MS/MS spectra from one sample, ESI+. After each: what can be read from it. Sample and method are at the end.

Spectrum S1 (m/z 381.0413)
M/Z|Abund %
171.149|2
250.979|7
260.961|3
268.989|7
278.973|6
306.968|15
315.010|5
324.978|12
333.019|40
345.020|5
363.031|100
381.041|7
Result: Unassigned. RT = 175 s

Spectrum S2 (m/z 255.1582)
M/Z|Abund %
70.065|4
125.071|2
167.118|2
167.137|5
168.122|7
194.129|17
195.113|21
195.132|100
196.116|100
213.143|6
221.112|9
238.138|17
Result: Unassigned. RT = 173 s

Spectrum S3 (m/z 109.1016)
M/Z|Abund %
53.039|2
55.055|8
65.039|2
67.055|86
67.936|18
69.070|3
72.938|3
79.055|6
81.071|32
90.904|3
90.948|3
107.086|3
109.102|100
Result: Composition C8H13+; not identified further. May be an in-source fragment. Confidence 1.00. RT = 178 s.
Fragment ions: 109.102 C8H13+ precursor; 81.071 C6H9+ loss of C2H4; 79.055 C6H7+ loss of C2H6; 67.055 C5H7+ loss of C3H6; 55.055 C4H7+ loss of C4H6

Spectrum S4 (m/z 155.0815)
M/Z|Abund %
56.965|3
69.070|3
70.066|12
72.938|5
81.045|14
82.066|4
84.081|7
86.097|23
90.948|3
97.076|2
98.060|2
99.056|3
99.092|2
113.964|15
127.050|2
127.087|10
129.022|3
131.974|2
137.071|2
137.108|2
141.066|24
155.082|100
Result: C7H11N2O2+; most likely C7H10N2O2 as [M+H]+. No structure assigned. Confidence 0.90. RT = 164 s.
Fragment ions: 155.082 C7H11N2O2+ precursor; 141.066 C6H9N2O2+ loss of CH2; 137.071 C7H9N2O+ loss of H2O; 127.087 C6H11N2O+ loss of CO; 127.050 C5H7N2O2+ loss of C2H4; 99.092 C5H11N2+ loss of C2O2; 99.056 C4H7N2O+ loss of C3H4O; 98.060 C5H8NO+ loss of C2H3NO; 97.076 C5H9N2+ loss of C2H2O2; 84.081 C5H10N+ loss of C2HNO2; 82.066 C5H8N+ loss of C2H3NO2; 81.045 C4H5N2+ loss of C3H6O2; 70.066 C4H8N+ loss of C3H3NO2; 69.070 C5H9+ loss of C2H2N2O2

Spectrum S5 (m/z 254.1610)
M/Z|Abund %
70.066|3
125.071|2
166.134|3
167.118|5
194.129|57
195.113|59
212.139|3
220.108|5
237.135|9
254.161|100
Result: C11H20N5O2+; most likely C11H19N5O2 as [M+H]+. No structure assigned. Likely class: Carboxylic acids and derivatives. Confidence 0.97. RT = 176 s.
Fragment ions: 254.161 C11H20N5O2+ precursor; 212.139 C10H18N3O2+ loss of CH2N2; 195.113 C10H15N2O2+ loss of CH5N3; 194.129 C10H16N3O+ loss of CH4N2O; 167.118 C9H15N2O+ loss of C2H5N3O; 166.134 C9H16N3+ loss of C2H4N2O2; 70.066 C4H8N+
Structure candidates for C11H19N5O2 [M+H]+, most likely first: Verpacamide A, NC(N)=NCCCC1NC(=O)C2CCCN2C1=O (0.36); something else (0.64)

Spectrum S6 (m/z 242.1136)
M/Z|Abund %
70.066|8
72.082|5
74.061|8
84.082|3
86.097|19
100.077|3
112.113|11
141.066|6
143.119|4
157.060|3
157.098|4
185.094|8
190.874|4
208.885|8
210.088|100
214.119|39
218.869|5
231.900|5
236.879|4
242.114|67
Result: Composition C10H16N3O4+; not identified further. Confidence 1.00. RT = 177 s.
Fragment ions: 242.114 C10H16N3O4+ precursor; 214.119 C9H16N3O3+ loss of CO; 210.088 C9H12N3O3+ loss of CH4O; 185.094 C8H13N2O3+ loss of C2H3NO; 157.098 C7H13N2O2+ loss of C3H3NO2; 141.066 C6H9N2O2+; 112.113 C7H14N+; 86.097 C5H12N+; 74.061 C3H8NO+; 72.082 C4H10N+; 70.066 C4H8N+

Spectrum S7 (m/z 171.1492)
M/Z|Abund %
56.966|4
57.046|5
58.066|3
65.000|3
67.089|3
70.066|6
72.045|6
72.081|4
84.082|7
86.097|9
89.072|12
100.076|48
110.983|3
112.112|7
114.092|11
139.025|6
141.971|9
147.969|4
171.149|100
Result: C9H19N2O+; most likely C9H18N2O as [M+H]+. No structure assigned. Confidence 0.95. RT = 178 s.
Fragment ions: 171.149 C9H19N2O+ precursor; 114.092 C6H12NO+ loss of C3H7N; 112.112 C7H14N+ loss of C2H5NO; 100.076 C5H10NO+ loss of C4H9N; 89.072 C3H9N2O+ loss of C6H10; 86.097 C5H12N+ loss of C4H7NO; 84.082 C5H10N+ loss of C4H9NO; 72.081 C4H10N+ loss of C5H9NO; 72.045 C3H6NO+ loss of C6H13N; 70.066 C4H8N+; 58.066 C3H8N+; 57.046 C2H5N2+

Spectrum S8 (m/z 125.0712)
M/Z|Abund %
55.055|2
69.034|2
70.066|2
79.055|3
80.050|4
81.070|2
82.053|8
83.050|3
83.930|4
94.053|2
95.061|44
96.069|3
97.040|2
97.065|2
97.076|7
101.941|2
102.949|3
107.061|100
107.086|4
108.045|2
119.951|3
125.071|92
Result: Composition C6H9N2O+; not identified further. Confidence 1.00. RT = 180 s.
Fragment ions: 125.071 C6H9N2O+ precursor; 107.061 C6H7N2+ loss of H2O; 97.076 C5H9N2+ loss of CO; 95.061 C5H7N2+ loss of CH2O; 80.050 C5H6N+ loss of CH3NO

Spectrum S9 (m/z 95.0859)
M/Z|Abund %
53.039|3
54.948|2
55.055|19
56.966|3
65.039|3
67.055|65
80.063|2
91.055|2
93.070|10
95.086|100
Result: Composition C7H11+; not identified further. Confidence 1.00. RT = 164 s.
Fragment ions: 95.086 C7H11+ precursor; 67.055 C5H7+ loss of C2H4; 55.055 C4H7+ loss of C3H4; 53.039 C4H5+ loss of C3H6

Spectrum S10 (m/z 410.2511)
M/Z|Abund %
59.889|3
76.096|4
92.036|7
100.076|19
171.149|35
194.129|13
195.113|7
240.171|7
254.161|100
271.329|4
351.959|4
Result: Unknown. RT = 172 s

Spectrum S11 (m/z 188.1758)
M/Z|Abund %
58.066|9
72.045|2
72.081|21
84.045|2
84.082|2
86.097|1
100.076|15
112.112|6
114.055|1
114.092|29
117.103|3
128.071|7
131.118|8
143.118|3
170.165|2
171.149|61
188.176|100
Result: [M+H]+, C9H21N3O, N(CCCN)CCCCN=C(C)O, N8-Acetylspermidine [level 2] Could also be N1-Acetylspermidine (CC(=O)NCCCNCCCCN). Belongs to Organic acids and derivatives > Carboximidic acids and derivatives. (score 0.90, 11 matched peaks). RT = 180 s.
Fragment ions: 188.176 C9H22N3O+ precursor; 171.149 C9H19N2O+ loss of NH3; 170.165 C9H20N3+ loss of H2O; 143.118 C7H15N2O+ loss of C2H7N; 131.118 C6H15N2O+ loss of C3H7N; 114.092 C6H12NO+ loss of C3H10N2; 112.112 C7H14N+ loss of C2H8N2O; 100.076 C5H10NO+ loss of C4H12N2; 84.082 C5H10N+; 72.081 C4H10N+; 72.045 C3H6NO+; 58.066 C3H8N+

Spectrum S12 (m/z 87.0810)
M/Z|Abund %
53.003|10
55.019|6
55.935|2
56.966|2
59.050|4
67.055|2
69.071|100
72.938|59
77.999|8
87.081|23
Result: Composition C5H11O+; not identified further. Confidence 0.92. RT = 172 s.
Fragment ions: 87.081 C5H11O+ precursor; 69.071 C5H9+ loss of H2O
Structure candidates for C5H10O [M+H]+, most likely first: Cyclopentanol, OC1CCCC1 (0.18); 2-methyl-3-buten-2-ol, C=CC(C)(C)O (0.05); 2-Methyltetrahydrofuran, CC1CCCO1 (0.05); 3-Methyl-3-buten-2-ol, (R)-, C=C(C)C(C)O (0.03); something else (0.69)

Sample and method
Organism or sample type: Caenorhabditis elegans
MS platform: Q Exactive HF
Study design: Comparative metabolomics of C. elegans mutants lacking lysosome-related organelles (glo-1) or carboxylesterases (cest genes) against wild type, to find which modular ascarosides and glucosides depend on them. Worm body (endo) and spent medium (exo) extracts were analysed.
This injection: genotype: glo-1 null mutant; material: spent medium (exo-metabolome); method: MS2 acquisition: top5
Study: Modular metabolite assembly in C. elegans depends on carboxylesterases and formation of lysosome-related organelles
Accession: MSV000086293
